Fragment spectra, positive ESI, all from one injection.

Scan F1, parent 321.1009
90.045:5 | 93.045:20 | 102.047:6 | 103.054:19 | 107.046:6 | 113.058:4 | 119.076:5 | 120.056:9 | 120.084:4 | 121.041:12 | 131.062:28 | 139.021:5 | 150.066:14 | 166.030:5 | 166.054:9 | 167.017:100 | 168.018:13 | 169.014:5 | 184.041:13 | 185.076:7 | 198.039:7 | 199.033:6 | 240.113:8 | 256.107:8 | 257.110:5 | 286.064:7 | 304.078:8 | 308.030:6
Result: Ion C14H17N4O3S+, likely [M+H]+ of C14H16N4O3S; structure open. Confidence 0.93. Elutes at 12.4 min.
Ranked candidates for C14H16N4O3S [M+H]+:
29% Cc1cnc(C(=O)NCCc2ccc(S(N)(=O)=O)cc2)cn1
71% not listed
Peak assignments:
m/z 286.064 C14H12N3O2S+
m/z 240.113 C14H14N3O+
m/z 199.033 C11H7N2S+
m/z 184.041 C6H8N4OS+•
m/z 167.017 C8H7O2S+
m/z 166.054 C5H12NO3S+
m/z 150.066 C7H8N3O+
m/z 139.021 C7H7OS+
m/z 121.041 C6H5N2O+
m/z 120.056 C6H6N3+
m/z 103.054 C8H7+
m/z 93.045 C5H5N2+

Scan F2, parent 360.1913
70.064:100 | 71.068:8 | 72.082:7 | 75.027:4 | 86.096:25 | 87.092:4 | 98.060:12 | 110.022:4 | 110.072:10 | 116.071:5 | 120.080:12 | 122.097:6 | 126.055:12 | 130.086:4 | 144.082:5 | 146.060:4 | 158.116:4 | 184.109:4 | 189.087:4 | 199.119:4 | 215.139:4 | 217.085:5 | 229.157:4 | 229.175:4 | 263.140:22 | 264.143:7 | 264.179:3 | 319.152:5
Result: Ion formula C19H26N3O4+; adduct and structure open. Possibly formed in the source. Confidence 0.94. Elutes at 8.9 min.
Peak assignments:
m/z 263.140 C14H19N2O3+
m/z 189.087 C7H13N2O4+
m/z 126.055 C6H8NO2+
m/z 122.097 C8H12N+
m/z 120.080 C8H10N+
m/z 116.071 C5H10NO2+
m/z 98.060 C5H8NO+
m/z 86.096 C5H12N+
m/z 72.082 C4H10N+
m/z 70.064 C4H8N+

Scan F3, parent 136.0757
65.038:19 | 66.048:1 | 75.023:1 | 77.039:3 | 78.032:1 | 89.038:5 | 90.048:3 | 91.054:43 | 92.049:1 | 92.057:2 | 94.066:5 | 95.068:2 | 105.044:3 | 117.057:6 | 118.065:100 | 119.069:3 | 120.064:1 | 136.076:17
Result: Ion formula C8H10NO+; adduct and structure open. Confidence 1.00. Elutes at 9.6 min.
Peak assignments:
m/z 136.076 precursor
m/z 118.065 C8H8N+
m/z 91.054 C7H7+
m/z 65.038 C5H5+

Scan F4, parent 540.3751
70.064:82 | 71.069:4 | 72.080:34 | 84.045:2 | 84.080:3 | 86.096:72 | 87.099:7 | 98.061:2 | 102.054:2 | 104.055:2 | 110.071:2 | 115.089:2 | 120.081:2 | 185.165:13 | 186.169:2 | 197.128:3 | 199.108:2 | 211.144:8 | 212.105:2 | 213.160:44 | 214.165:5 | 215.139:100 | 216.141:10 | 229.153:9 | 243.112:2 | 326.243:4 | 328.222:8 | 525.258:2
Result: Ion C27H50N5O6+, likely [M+H]+ of C27H49N5O6; structure open. Confidence 0.96. Elutes at 9.6 min.
Peak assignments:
m/z 328.222 C16H30N3O4+
m/z 326.243 C17H32N3O3+
m/z 215.139 C10H19N2O3+
m/z 213.160 C11H21N2O2+
m/z 211.144 C11H19N2O2+
m/z 185.165 C10H21N2O+
m/z 86.096 C5H12N+
m/z 72.080 C4H10N+
m/z 70.064 C4H8N+

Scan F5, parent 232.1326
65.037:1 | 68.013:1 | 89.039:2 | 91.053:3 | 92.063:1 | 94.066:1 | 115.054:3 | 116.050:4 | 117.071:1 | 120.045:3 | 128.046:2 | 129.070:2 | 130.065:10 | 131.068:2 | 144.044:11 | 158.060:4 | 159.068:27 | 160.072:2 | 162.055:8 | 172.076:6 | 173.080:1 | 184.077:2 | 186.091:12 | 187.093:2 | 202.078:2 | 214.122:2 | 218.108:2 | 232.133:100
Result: Ion C14H18NO2+, likely [M+H]+ of C14H17NO2; structure open. Likely class: Quinolines and derivatives. Confidence 0.97. Elutes at 11.4 min.
Ranked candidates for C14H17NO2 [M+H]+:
33% 1-hydroxy-2-pentylquinolin-4-one, CCCCCc1cc(=O)c2ccccc2n1O
67% not listed
Peak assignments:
m/z 232.133 precursor
m/z 214.122 C14H16NO+
m/z 186.091 C12H12NO+
m/z 184.077 C12H10NO+
m/z 172.076 C11H10NO+
m/z 162.055 C9H8NO2+
m/z 159.068 C10H9NO+•
m/z 158.060 C10H8NO+
m/z 144.044 C9H6NO+
m/z 130.065 C9H8N+
m/z 129.070 C10H9+
m/z 120.045 C7H6NO+
m/z 117.071 C9H9+
m/z 116.050 C8H6N+
m/z 115.054 C9H7+
m/z 94.066 C6H8N+
m/z 91.053 C7H7+
m/z 89.039 C7H5+
m/z 68.013 C3H2NO+

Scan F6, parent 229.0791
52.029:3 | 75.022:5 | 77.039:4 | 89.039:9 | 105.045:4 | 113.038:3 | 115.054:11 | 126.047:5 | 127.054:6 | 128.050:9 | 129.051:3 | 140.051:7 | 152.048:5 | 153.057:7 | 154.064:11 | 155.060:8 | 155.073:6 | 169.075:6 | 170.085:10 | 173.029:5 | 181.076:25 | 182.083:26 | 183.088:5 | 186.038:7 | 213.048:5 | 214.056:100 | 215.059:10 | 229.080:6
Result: Ion C13H13N2S+, likely [M+H]+ of C13H12N2S; structure open. Confidence 0.95. Elutes at 9.7 min.
Ranked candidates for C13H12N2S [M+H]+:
23% 1-methyl-4-methylthio-beta-carboline, CSc1cnc(C)c2[nH]c3ccccc3c12
77% not listed
Peak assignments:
m/z 229.080 precursor
m/z 214.056 C12H10N2S+•
m/z 213.048 C12H9N2S+
m/z 186.038 C11H8NS+
m/z 182.083 C12H10N2+•
m/z 181.076 C12H9N2+
m/z 155.060 C10H7N2+
m/z 154.064 C11H8N+
m/z 128.050 C9H6N+
m/z 127.054 C10H7+
m/z 115.054 C9H7+
m/z 89.039 C7H5+

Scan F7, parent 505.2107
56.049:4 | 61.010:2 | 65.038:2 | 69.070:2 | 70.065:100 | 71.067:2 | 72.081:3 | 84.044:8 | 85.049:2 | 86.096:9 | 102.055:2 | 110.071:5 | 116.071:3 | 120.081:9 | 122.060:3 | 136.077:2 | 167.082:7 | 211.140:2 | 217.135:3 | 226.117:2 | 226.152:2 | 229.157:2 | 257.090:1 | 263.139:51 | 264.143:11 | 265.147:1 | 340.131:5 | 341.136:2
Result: Ion C24H33N4O6S+, likely [M+H]+ of C24H32N4O6S; structure open. Confidence 0.90. Elutes at 9.8 min.
Peak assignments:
m/z 340.131 C15H22N3O4S+
m/z 263.139 C14H19N2O3+
m/z 167.082 C8H11N2O2+
m/z 120.081 C8H10N+
m/z 110.071 C5H8N3+
m/z 86.096 C5H12N+
m/z 84.044 C4H6NO+
m/z 70.065 C4H8N+

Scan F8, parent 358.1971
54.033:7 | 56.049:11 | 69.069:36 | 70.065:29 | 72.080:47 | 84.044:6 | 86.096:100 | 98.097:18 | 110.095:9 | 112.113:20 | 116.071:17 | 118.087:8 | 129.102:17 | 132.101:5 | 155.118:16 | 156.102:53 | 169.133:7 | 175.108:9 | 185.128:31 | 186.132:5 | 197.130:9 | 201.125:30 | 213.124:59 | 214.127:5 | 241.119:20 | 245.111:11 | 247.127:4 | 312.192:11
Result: Ion C16H28N3O6+, likely [M+H]+ of C16H27N3O6; structure open. Confidence 0.96. Elutes at 8.1 min.
Peak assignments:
m/z 312.192 C15H26N3O4+
m/z 241.119 C11H17N2O4+
m/z 213.124 C10H17N2O3+
m/z 185.128 C9H17N2O2+
m/z 175.108 C7H15N2O3+
m/z 169.133 C9H17N2O+
m/z 156.102 C8H14NO2+
m/z 155.118 C8H15N2O+
m/z 129.102 C6H13N2O+
m/z 118.087 C5H12NO2+
m/z 116.071 C5H10NO2+
m/z 112.113 C7H14N+
m/z 98.097 C6H12N+
m/z 86.096 C5H12N+
m/z 84.044 C4H6NO+
m/z 72.080 C4H10N+
m/z 70.065 C4H8N+
m/z 69.069 C5H9+
m/z 56.049 C3H6N+
m/z 54.033 C3H4N+

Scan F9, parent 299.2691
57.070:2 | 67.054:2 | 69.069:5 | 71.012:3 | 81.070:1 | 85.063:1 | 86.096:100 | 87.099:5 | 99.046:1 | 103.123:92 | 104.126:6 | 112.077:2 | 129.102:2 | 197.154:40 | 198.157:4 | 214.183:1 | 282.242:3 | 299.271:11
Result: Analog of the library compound (CCCCCCCC(=O)NCCCCCN); mass difference +70.0419, +C4H6O. Formula C17H34N2O2, [M+H]+. Treat the relationship as a lead only. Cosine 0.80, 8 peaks. Elutes at 11.9 min.
Peak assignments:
m/z 299.271 precursor
m/z 282.242 C17H32NO2+
m/z 197.154 C12H21O2+
m/z 103.123 C5H15N2+
m/z 86.096 C5H12N+
m/z 69.069 C5H9+
m/z 67.054 C5H7+
m/z 57.070 C4H9+

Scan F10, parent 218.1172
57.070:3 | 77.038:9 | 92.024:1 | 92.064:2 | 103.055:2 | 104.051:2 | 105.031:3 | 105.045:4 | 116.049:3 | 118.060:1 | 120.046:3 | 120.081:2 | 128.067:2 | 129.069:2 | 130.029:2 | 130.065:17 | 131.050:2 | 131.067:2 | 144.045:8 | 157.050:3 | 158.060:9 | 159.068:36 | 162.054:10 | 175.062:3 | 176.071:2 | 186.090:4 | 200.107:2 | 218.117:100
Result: Ion C13H16NO2+, likely [M+H]+ of C13H15NO2; structure open. Likely class: Quinolines and derivatives. Confidence 0.97. Elutes at 10.1 min.
Ranked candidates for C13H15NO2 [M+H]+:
6% CC(C)Cc1cc(=O)c2ccccc2n1O (in silico)
5% 2-butyl-1-hydroxyquinolin-4-one, CCCCc1cc(=O)c2ccccc2n1O
4% 3-butyl-4-hydroxyquinolin-2(1H)-one, CCCCc1c(O)c2ccccc2[nH]c1=O
85% not listed
Peak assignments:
m/z 218.117 precursor
m/z 200.107 C13H14NO+
m/z 176.071 C10H10NO2+
m/z 162.054 C9H8NO2+
m/z 159.068 C10H9NO+•
m/z 158.060 C10H8NO+
m/z 144.045 C9H6NO+
m/z 131.050 C9H7O+
m/z 130.065 C9H8N+
m/z 129.069 C10H9+
m/z 120.081 C8H10N+
m/z 116.049 C8H6N+
m/z 103.055 C8H7+
m/z 77.038 C6H5+
m/z 57.070 C4H9+

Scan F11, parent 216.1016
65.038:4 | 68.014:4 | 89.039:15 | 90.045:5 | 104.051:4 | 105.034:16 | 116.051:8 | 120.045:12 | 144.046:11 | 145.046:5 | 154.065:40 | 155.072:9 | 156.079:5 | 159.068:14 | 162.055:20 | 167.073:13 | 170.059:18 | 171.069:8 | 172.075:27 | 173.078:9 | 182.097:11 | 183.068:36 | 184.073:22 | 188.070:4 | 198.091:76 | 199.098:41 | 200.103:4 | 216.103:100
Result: Ion C13H14NO2+, likely [M+H]+ of C13H13NO2; structure open. Confidence 0.93. Elutes at 9.7 min.
Peak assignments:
m/z 216.103 precursor
m/z 198.091 C13H12NO+
m/z 188.070 C11H10NO2+
m/z 183.068 C12H9NO+•
m/z 172.075 C11H10NO+
m/z 171.069 C11H9NO+•
m/z 167.073 C12H9N+•
m/z 162.055 C9H8NO2+
m/z 159.068 C10H9NO+•
m/z 154.065 C11H8N+
m/z 120.045 C7H6NO+
m/z 105.034 C7H5O+
m/z 89.039 C7H5+
m/z 68.014 C3H2NO+
m/z 65.038 C5H5+

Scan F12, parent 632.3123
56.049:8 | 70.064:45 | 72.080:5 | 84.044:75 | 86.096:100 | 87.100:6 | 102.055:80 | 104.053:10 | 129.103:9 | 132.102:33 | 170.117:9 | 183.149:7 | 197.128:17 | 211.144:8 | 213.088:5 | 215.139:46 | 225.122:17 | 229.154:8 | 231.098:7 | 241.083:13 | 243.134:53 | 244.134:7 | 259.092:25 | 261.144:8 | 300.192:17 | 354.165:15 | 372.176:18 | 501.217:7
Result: Ion C27H46N5O12+, likely [M+H]+ of C27H45N5O12; structure open. Confidence 0.94. Elutes at 8.0 min.
Peak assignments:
m/z 501.217 C21H33N4O10+
m/z 372.176 C16H26N3O7+
m/z 354.165 C16H24N3O6+
m/z 300.192 C14H26N3O4+
m/z 261.144 C11H21N2O5+
m/z 259.092 C10H15N2O6+
m/z 243.134 C11H19N2O4+
m/z 241.083 C10H13N2O5+
m/z 231.098 C9H15N2O5+
m/z 229.154 C11H21N2O3+
m/z 225.122 C9H15N5O2+•
m/z 215.139 C10H19N2O3+
m/z 213.088 C9H13N2O4+
m/z 211.144 C11H19N2O2+
m/z 197.128 C10H17N2O2+
m/z 183.149 C10H19N2O+
m/z 170.117 C9H16NO2+
m/z 132.102 C6H14NO2+
m/z 129.103 C6H13N2O+
m/z 102.055 C4H8NO2+
m/z 86.096 C5H12N+
m/z 84.044 C4H6NO+
m/z 72.080 C4H10N+
m/z 70.064 C4H8N+
m/z 56.049 C3H6N+

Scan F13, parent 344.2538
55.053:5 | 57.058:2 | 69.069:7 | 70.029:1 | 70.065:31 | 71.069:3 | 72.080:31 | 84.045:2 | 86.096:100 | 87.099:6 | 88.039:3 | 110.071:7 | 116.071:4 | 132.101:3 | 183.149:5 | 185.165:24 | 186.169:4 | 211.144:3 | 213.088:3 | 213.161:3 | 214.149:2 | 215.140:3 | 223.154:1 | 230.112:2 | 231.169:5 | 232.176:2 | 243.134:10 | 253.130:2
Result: Level 3: related to the [M+H]+ ion of H-Leu-Ile-OH, CCC(C)C(NC(=O)C(N)CC(C)C)C(=O)O, with +C5H9NO (+99.0684 Da). That gives C17H33N3O4 ([M+H]+). The link is tentative. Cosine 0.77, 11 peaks. Elutes at 8.3 min.
Peak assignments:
m/z 215.140 C10H19N2O3+
m/z 185.165 C10H21N2O+
m/z 183.149 C10H19N2O+
m/z 132.101 C6H14NO2+
m/z 116.071 C5H10NO2+
m/z 86.096 C5H12N+
m/z 72.080 C4H10N+
m/z 70.065 C4H8N+
m/z 69.069 C5H9+

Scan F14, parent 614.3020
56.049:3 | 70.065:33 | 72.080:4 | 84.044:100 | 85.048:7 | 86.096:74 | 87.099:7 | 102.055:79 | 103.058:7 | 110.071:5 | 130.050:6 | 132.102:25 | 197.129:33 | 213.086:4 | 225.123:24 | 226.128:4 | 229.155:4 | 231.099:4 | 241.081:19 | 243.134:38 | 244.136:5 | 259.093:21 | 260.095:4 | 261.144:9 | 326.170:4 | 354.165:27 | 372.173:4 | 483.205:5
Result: Ion C27H44N5O11+, likely [M+H]+ of C27H43N5O11; structure open. Likely class: Polypeptides. Confidence 0.94. Elutes at 9.3 min.
Ranked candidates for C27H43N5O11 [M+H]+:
11% CC(C)CC(NC(=O)C(CCC(=O)O)NC(=O)C(CCC(=O)O)NC(=O)C(CC(C)C)NC(=O)C1CCC(=O)N1)C(=O)O (in silico)
5% CCC(C)C(NC(=O)C(CCC(=O)O)NC(=O)C(CCC(=O)O)NC(=O)C(NC(=O)C1CCC(=O)N1)C(C)CC)C(=O)O (in silico)
84% not listed
Peak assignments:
m/z 372.173 C11H26N5O9+
m/z 354.165 C16H24N3O6+
m/z 259.093 C10H15N2O6+
m/z 243.134 C11H19N2O4+
m/z 241.081 C10H13N2O5+
m/z 231.099 C9H15N2O5+
m/z 225.123 C11H17N2O3+
m/z 197.129 C10H17N2O2+
m/z 132.102 C6H14NO2+
m/z 130.050 C5H8NO3+
m/z 110.071 C5H8N3+
m/z 102.055 C4H8NO2+
m/z 86.096 C5H12N+
m/z 84.044 C4H6NO+
m/z 72.080 C4H10N+
m/z 70.065 C4H8N+

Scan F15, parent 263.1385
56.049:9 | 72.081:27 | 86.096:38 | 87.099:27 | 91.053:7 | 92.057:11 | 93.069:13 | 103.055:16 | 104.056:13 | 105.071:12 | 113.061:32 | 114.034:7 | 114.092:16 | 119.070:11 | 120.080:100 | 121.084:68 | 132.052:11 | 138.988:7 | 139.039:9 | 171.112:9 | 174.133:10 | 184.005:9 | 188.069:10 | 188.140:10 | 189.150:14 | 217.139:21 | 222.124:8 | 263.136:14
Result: Ion formula C14H19N2O3+; adduct and structure open. Likely class: Carboxylic acids and derivatives. Confidence 0.96. Elutes at 10.1 min.
Peak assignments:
m/z 139.039 C7H7O3+
m/z 120.080 C8H10N+
m/z 119.070 C5H11O3+
m/z 114.092 C6H12NO+
m/z 105.071 C8H9+
m/z 103.055 C8H7+
m/z 91.053 C7H7+
m/z 86.096 C5H12N+
m/z 72.081 C4H10N+
m/z 56.049 C3H6N+

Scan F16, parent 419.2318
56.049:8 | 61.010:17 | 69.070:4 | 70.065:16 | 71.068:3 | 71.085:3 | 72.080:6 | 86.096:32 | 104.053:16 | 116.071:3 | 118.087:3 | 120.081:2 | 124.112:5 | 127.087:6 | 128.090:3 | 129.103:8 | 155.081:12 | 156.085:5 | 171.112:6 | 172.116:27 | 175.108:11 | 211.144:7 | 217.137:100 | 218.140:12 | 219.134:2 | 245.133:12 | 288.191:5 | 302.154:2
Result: Ion C18H35N4O5S+, likely [M+H]+ of C18H34N4O5S; structure open. Confidence 0.97. Elutes at 8.0 min.
Ranked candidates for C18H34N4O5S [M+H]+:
7% CSCCC(N)C(=O)NC(CC(C)C)C(=O)NCC(=O)NC(C(=O)O)C(C)C (in silico)
5% CCC(C)C(NC(=O)C(N)CCSC)C(=O)NCC(=O)NC(C(=O)O)C(C)C (in silico)
88% not listed
Peak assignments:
m/z 288.191 C13H26N3O4+
m/z 245.133 C11H21N2O2S+
m/z 217.137 C10H21N2OS+
m/z 211.144 C11H19N2O2+
m/z 175.108 C7H15N2O3+
m/z 172.116 C9H18NS+
m/z 171.112 C8H15N2O2+
m/z 155.081 C7H11N2O2+
m/z 129.103 C6H13N2O+
m/z 127.087 C6H11N2O+
m/z 124.112 C8H14N+
m/z 104.053 C4H10NS+
m/z 86.096 C5H12N+
m/z 72.080 C4H10N+
m/z 70.065 C4H8N+
m/z 61.010 C2H5S+
m/z 56.049 C3H6N+

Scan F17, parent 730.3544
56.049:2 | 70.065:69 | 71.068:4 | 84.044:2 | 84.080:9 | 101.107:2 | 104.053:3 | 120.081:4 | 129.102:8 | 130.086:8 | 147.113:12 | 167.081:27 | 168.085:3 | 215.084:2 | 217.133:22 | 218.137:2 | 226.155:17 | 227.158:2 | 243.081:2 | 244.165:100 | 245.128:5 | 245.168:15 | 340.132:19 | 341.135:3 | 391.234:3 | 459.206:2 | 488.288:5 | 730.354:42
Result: Ion C35H52N7O8S+, likely [M+H]+ of C35H51N7O8S; structure open. Confidence 0.99. Elutes at 8.7 min.
Peak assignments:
m/z 730.354 precursor
m/z 245.128 C14H17N2O2+
m/z 244.165 C11H22N3O3+
m/z 226.155 C11H20N3O2+
m/z 217.133 C13H17N2O+
m/z 167.081 C8H11N2O2+
m/z 147.113 C6H15N2O2+
m/z 130.086 C6H12NO2+
m/z 129.102 C6H13N2O+
m/z 120.081 C8H10N+
m/z 84.080 C5H10N+
m/z 70.065 C4H8N+

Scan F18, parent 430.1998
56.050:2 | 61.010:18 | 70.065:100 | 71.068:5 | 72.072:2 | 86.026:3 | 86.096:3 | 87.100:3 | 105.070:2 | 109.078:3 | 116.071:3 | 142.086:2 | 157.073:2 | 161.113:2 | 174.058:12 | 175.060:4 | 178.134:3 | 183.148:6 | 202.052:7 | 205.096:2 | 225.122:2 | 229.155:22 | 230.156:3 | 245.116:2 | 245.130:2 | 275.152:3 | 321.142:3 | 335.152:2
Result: Ion C19H32N3O6S+, likely [M+H]+ of C19H31N3O6S; structure open. Confidence 0.92. Elutes at 10.4 min.
Peak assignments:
m/z 229.155 C11H21N2O3+
m/z 174.058 C7H12NO2S+
m/z 70.065 C4H8N+
m/z 61.010 C2H5S+

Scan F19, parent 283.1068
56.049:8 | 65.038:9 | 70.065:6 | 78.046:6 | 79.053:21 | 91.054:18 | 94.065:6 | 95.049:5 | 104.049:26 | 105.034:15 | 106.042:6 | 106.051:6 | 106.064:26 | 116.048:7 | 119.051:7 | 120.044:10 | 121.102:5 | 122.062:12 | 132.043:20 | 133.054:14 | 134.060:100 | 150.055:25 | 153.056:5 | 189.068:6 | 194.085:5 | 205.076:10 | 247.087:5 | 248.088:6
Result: Ion C16H15N2O3+, likely [M+H]+ of C16H14N2O3; structure open. Confidence 0.91. Elutes at 10.8 min.
Ranked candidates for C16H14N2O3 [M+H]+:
34% (2-acetylphenyl)-(2-acetylphenyl)imino-oxidoazanium, CC(=O)c1ccccc1N=[N+]([O-])c1ccccc1C(C)=O
66% not listed
Peak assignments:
m/z 247.087 C16H11N2O+
m/z 205.076 C14H9N2+
m/z 150.055 C8H8NO2+
m/z 134.060 C8H8NO+
m/z 132.043 C8H6NO+
m/z 120.044 C7H6NO+
m/z 106.064 C7H8N+
m/z 105.034 C7H5O+
m/z 104.049 C7H6N+
m/z 95.049 C6H7O+
m/z 94.065 C6H8N+
m/z 91.054 C7H7+
m/z 70.065 C4H8N+
m/z 56.049 C3H6N+

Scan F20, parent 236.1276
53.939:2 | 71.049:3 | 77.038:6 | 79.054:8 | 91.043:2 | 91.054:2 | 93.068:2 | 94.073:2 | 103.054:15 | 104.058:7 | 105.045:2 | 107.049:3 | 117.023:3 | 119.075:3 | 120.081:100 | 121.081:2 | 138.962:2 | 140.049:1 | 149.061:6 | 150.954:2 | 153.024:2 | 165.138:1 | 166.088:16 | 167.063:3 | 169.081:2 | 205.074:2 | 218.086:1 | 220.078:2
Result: Ion formula C13H18NO3+; adduct and structure open. This ion alone may not settle the call. Confidence 0.94. Elutes at 10.1 min.
Peak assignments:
m/z 120.081 C8H10N+
m/z 103.054 C8H7+
m/z 79.054 C6H7+
m/z 77.038 C6H5+

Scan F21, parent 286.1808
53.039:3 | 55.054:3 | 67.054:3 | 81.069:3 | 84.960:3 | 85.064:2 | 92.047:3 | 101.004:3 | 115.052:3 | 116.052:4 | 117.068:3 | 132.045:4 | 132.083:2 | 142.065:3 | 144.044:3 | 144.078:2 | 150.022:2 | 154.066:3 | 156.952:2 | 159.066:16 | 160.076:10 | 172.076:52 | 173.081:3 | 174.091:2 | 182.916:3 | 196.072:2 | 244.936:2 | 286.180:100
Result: Ion C18H24NO2+, likely [M+H]+ of C18H23NO2; structure open. Likely class: Quinolines and derivatives. Confidence 0.92. Elutes at 12.1 min.
Ranked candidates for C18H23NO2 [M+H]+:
8% CCCCCC(=O)CCCc1cc(=O)c2ccccc2[nH]1 (in silico)
5% 3-methyl-2-octanoyl-1H-quinolin-4-one, CCCCCCCC(=O)c1[nH]c2ccccc2c(=O)c1C
3% CCCCCCC(=O)CCc1cc(=O)c2ccccc2[nH]1 (in silico)
84% not listed
Peak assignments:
m/z 286.180 precursor
m/z 174.091 C11H12NO+
m/z 172.076 C11H10NO+
m/z 160.076 C10H10NO+
m/z 154.066 C11H8N+
m/z 144.044 C9H6NO+
m/z 142.065 C10H8N+
m/z 132.045 C8H6NO+
m/z 81.069 C6H9+
m/z 67.054 C5H7+
m/z 55.054 C4H7+
m/z 53.039 C4H5+

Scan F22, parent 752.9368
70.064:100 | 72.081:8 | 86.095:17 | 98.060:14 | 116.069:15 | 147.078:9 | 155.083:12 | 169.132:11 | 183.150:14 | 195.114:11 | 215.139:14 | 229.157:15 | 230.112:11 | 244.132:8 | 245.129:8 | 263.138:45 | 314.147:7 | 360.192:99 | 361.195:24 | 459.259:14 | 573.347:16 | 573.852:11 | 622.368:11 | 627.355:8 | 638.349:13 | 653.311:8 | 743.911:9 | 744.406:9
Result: No annotation. Elutes at 10.7 min.

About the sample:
Sample origin: Pseudomonas aeruginosa
Acquired on: timsTOF Pro
Study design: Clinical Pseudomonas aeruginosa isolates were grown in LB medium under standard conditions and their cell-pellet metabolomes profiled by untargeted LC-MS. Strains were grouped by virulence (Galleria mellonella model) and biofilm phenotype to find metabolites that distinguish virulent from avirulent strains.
Medium: LB medium
Strain: isolate ESP088
Extract: methanol
Method: reversed-phase C18 LC-MS, ESI positive, timsTOF Pro
Time: grown to OD600 about 2
Material: bacterial cell pellet
Data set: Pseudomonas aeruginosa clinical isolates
